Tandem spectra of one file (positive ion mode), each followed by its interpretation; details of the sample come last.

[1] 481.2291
120.0808 <100%> "C8H10N+"; 201.1229 <49%> "C9H17N2O3+"; 263.1020 <47%> "C13H15N2O4+"; 235.1072 <46%> "C12H15N2O3+"; 217.0965 <22%> "C12H13N2O2+"
219.1331 <17%> "C9H19N2O4+"; 229.1174 <13%> "C10H17N2O4+"; 264.1056 <9%>; 236.1103 <8%>; 121.0848 <7%>
191.1166 <6%> "C11H15N2O+"; 218.0995 <5%>; 136.0758 <4%> "C8H10NO+"; 330.1811 <4%> "C18H24N3O3+"
Likely formula C22H32N4O8 ([M+H]+, ion C22H33N4O8+). Likely class: Polypeptides. tR 3.5 min.
Ranked candidates for C22H32N4O8 [M+H]+: CCC(C)C(NC(=O)C(CO)NC(=O)C(Cc1ccccc1)NC(=O)C(N)CC(=O)O)C(=O)O 0.07 | CC(C)CC(NC(=O)C(CC(=O)O)NC(=O)C(N)Cc1ccccc1)C(=O)NC(CO)C(=O)O (in silico) 0.04 | CC(C)CC(NC(=O)C(Cc1ccccc1)NC(=O)C(N)CC(=O)O)C(=O)NC(CO)C(=O)O (in silico) 0.03 | not listed 0.86

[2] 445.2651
187.1076 <100%> "C8H15N2O3+"; 215.1020 <33%> "C9H15N2O4+"; 231.1697 <22%> "C11H23N2O3+"; 142.0856 <11%> "C7H12NO2+"; 188.1106 <9%>
127.0862 <7%> "C6H11N2O+"; 169.0971 <7%> "C8H13N2O2+"; 185.1656 <5%> "C10H21N2O+"
Likely formula C20H36N4O7 ([M+H]+, ion C20H37N4O7+). Likely class: Polypeptides. tR 3.5 min.
Ranked candidates for C20H36N4O7 [M+H]+: CC(C)CC(NC(=O)C(NC(=O)C(N)CC(=O)O)C(C)C)C(=O)NC(C(=O)O)C(C)C (in silico) 0.16 | CCC(C)C(NC(=O)C(NC(=O)C(N)CC(=O)O)C(C)C)C(=O)NC(C(=O)O)C(C)C (in silico) 0.05 | not listed 0.79

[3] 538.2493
120.0805 <100%> "C8H10N+"; 427.2534 <50%>; 207.1117 <34%> "C11H15N2O2+"; 183.1485 <30%> "C10H19N2O+"; 189.1224 <30%> "C8H17N2O3+"
211.1435 <26%> "C11H19N2O2+"; 203.0655 <16%> "C7H11N2O5+"; 132.1012 <16%> "C6H14NO2+"; 235.1071 <14%> "C12H15N2O3+"; 330.2014 <14%> "C15H28N3O5+"
260.0861 <13%> "C9H14N3O6+"; 304.1493 <12%> "C12H22N3O6+"; 173.0553 <11%> "C6H9N2O4+"; 332.1233 <11%> "C16H18N3O5+"; 143.1174 <11%> "C7H15N2O+"
240.1326 <11%> "C11H18N3O3+"; 428.2564 <10%>; 162.0903 <10%> "C10H12NO+"; 217.0964 <10%> "C12H13N2O2+"; 286.1381 <8%> "C12H20N3O5+"
308.1965 <8%> "C16H26N3O3+"; 350.1339 <7%> "C16H20N3O6+"; 327.1639 <7%>; 175.0706 <7%> "C6H11N2O4+"; 121.0831 <7%>
157.0599 <6%> "C6H9N2O3+"; 391.1806 <5%> "C15H27N4O8+"; 373.1701 <5%> "C15H25N4O7+"; 407.1553 <5%> "C18H23N4O7+"; 208.1141 <5%>
126.0550 <5%> "C6H8NO2+"; 233.1494 <5%> "C10H21N2O4+"; 145.0606 <4%> "C5H9N2O3+"; 312.1908 <4%> "C15H26N3O4+"
Likely formula C24H35N5O9 ([M+H]+, ion C24H36N5O9+). Likely class: Polypeptides. tR 3.6 min.
Ranked candidates for C24H35N5O9 [M+H]+: CC(C)CC(NC(=O)CNC(=O)C(CC(=O)O)NC(=O)C(CO)NC(=O)C(N)Cc1ccccc1)C(=O)O (in silico) 0.13 | CCC(C)C(NC(=O)CNC(=O)C(CC(=O)O)NC(=O)C(CO)NC(=O)C(N)Cc1ccccc1)C(=O)O (in silico) 0.05 | not listed 0.82

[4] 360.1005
149.0705 <100%> "C8H9N2O+"; 212.0372 <87%> "C9H10NO3S+"; 327.1199 <25%> "C17H17N3O4+•"; 180.0343 <24%> "C8H8N2OS+•"; 360.1005 <22%> "precursor"
150.0547 <16%> "C8H8NO2+"; 180.0109 <14%>; 134.0470 <13%> "C7H6N2O+•"; 135.0675 <12%> "C8H9NO+•"; 181.0719 <12%> "C9H11NO3+•"
107.0722 <11%> "C7H9N+•"; 180.0647 <9%> "C9H10NO3+"; 213.0396 <7%>; 198.0210 <6%>; 163.0611 <6%>
328.1225 <6%>; 201.1223 <5%>; 165.0108 <5%> "C7H5N2OS+"; 253.1199 <5%>; 122.0603 <5%> "C7H8NO+"
198.0764 <4%>; 312.0983 <4%> "C16H14N3O4+ (CH4S lost)"; 214.0331 <4%>; 326.1144 <4%> "C17H16N3O4+ (H2S lost)"
[M+H]+ of Omeprazole sulfide 5-carboxylic acid (C17H17N3O4S); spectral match. COc1ccc2[nH]c(SCc3ncc(C(=O)O)c(OC)c3C)nc2c1. tR 3.6 min.

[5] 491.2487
263.1380 <100%> "C14H19N2O3+"; 201.1226 <19%> "C9H17N2O3+"; 264.1413 <18%>; 173.1270 <10%> "C8H17N2O2+"; 166.0860 <8%> "C9H12NO2+"
229.1171 <8%> "C10H17N2O4+"; 181.0962 <6%> "C9H13N2O2+"; 209.0911 <6%> "C10H13N2O3+"; 120.0795 <5%> "C8H10N+"
Composition C24H35N4O7+; not identified further. Likely class: Carboxylic acids and derivatives. tR 3.6 min.

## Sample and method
The study covers: Homo sapiens, Rattus norvegicus
Mass spectrometer: maXis
Preparation in this study: Stool extracts, C18 reversed-phase UHPLC, Bruker maXis Impact QTOF, positive polarity LC-MS/MS.
Material: stool
Method: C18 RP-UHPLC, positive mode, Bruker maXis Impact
Dataset: Global Stool Dataset - C18-LC-MS/MS Positive polarity
